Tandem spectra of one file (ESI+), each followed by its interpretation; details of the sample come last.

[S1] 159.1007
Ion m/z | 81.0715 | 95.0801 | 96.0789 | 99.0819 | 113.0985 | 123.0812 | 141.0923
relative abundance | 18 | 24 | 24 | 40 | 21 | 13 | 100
label | C6H9+ loss of C2H6O3 | - | - | C6H11O+ loss of C2H4O2 | - | C8H11O+ loss of 2 H2O | C8H13O2+ loss of H2O
Identity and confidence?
Ion C8H15O3+, likely [M+H]+ of C8H14O3; structure open. Eluted at 1.7 min.
Candidates for C8H14O3 [M+H]+, with the chance of each: 5-Oxooctanoic acid, CCCC(=O)CCCC(=O)O 0.12; 3-hydroxy-4,5,6-trimethyloxan-2-one, CC1OC(=O)C(O)C(C)C1C 0.04; Mollisilactone, CC(C)CC1CC(O)C(=O)O1 0.03; something else 0.81

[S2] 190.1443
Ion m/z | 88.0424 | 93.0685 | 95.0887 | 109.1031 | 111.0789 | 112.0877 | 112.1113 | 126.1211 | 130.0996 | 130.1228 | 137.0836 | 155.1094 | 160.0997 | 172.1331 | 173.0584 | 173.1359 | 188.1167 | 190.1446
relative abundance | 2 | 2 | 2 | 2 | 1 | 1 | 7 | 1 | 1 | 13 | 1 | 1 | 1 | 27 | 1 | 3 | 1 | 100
label | - | C7H9+ loss of C2H11NO3 | - | C8H13+ loss of CH7NO3 | C7H11O+ loss of C2H9NO2 | - | C7H14N+ loss of C2H6O3 | - | - | C7H16NO+ loss of C2H4O2 | - | - | - | C9H18NO2+ loss of H2O | - | - | - | precursor
Which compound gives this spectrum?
Ion C9H20NO3+, likely [M+H]+ of C9H19NO3; structure open. Eluted at 2.0 min.
Candidates for C9H19NO3 [M+H]+, with the chance of each: CCCCCC(O)C(N)CC(=O)O (in silico) 0.12; something else 0.88

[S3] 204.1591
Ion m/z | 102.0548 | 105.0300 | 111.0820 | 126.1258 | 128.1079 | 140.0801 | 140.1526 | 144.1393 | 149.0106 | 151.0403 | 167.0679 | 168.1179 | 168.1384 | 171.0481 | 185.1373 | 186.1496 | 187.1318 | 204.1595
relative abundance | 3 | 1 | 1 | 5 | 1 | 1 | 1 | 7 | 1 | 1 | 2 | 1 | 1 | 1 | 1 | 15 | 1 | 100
label | C4H8NO2+ loss of C6H14O | - | C7H11O+ loss of C3H11NO2 | - | C7H14NO+ loss of C3H8O2 | - | - | C8H18NO+ loss of C2H4O2 | - | - | - | - | C10H18NO+ loss of 2 H2O | - | - | C10H20NO2+ loss of H2O | C10H19O3+ loss of NH3 | precursor
Identity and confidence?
Ion C10H22NO3+, likely [M+H]+ of C10H21NO3; structure open. Likely class: Carboxylic acids and derivatives. Eluted at 2.1 min.

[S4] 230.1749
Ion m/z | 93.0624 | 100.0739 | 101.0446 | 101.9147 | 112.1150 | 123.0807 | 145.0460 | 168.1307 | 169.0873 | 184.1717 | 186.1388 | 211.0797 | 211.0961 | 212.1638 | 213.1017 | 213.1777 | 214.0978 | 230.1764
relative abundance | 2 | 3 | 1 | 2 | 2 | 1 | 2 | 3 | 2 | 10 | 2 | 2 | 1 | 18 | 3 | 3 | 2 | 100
label | - | - | - | - | - | C8H11O+ loss of C4H13NO2 | - | - | - | C11H22NO+ loss of CH2O2 | - | - | - | C12H22NO2+ loss of H2O | - | - | - | precursor
Identity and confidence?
Ion formula C12H24NO3+; adduct and structure open. Eluted at 2.5 min.

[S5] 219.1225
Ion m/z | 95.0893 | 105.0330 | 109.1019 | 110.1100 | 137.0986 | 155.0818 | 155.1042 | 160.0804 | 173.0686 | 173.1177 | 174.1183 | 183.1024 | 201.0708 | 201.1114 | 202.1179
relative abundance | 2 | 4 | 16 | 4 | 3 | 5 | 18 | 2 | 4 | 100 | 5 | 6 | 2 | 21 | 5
label | - | - | C8H13+ loss of C2H6O5 | - | - | - | - | - | - | C9H17O3+ loss of CH2O2 | - | C10H15O3+ loss of 2 H2O | - | C10H17O4+ loss of H2O | -
Annotation?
Ion C10H19O5+, likely [M+H]+ of C10H18O5; structure open. Eluted at 2.8 min.
Candidates for C10H18O5 [M+H]+, with the chance of each: 2-Hydroxydecanedioic acid, O=C(O)CCCCCCCC(O)C(=O)O 0.29; something else 0.71

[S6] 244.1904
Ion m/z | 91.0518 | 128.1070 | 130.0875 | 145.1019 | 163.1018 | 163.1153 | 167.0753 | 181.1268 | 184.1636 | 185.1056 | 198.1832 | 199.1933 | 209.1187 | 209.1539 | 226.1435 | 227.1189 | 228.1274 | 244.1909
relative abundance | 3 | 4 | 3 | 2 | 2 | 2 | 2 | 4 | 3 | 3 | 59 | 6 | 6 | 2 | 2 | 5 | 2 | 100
label | - | C7H14NO+ loss of C6H12O2 | C6H12NO2+ loss of C7H14O | C11H13+ loss of C2H13NO3 | - | - | - | - | - | - | C12H24NO+ loss of CH2O2 | - | - | - | - | - | - | precursor
What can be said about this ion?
Ion formula C13H26NO3+; adduct and structure open. Eluted at 3.2 min.

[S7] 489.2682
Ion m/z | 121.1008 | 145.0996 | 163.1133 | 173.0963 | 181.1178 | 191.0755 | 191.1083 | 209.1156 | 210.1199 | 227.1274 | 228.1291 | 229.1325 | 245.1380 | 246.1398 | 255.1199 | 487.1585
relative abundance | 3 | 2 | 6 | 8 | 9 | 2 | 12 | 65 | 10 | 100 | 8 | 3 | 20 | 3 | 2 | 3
label | - | - | C11H15O+ | C12H13O+ | - | - | C12H15O2+ | C12H17O3+ | - | C12H19O4+ | - | - | C12H21O5+ | - | - | -
What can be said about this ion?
Ion formula C24H41O10+; adduct and structure open. Eluted at 3.2 min.

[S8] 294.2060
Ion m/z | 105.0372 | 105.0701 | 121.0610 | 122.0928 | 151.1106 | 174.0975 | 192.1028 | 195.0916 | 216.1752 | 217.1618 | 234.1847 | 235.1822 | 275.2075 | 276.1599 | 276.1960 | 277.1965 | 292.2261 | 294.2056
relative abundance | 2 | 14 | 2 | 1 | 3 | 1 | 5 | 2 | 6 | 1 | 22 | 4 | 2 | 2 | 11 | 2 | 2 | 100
label | - | C8H9+ loss of C9H19NO3 | - | - | C10H15O+ loss of C7H13NO2 | - | C11H14NO2+ loss of C6H14O | - | C15H22N+ loss of C2H6O3 | - | C15H24NO+ loss of C2H4O2 | - | - | - | C17H26NO2+ loss of H2O | - | - | precursor
Annotation?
Ion formula C17H28NO3+; adduct and structure open. Eluted at 3.6 min.

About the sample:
Organism or sample type: Homo sapiens
MS platform: maXis
Sample: method: reverse phase C18, positive ESI, maXis II; clinical group: deceased; treatment: decomposition of donor body outdoors; material: skin swab; extract: 80% methanol
Data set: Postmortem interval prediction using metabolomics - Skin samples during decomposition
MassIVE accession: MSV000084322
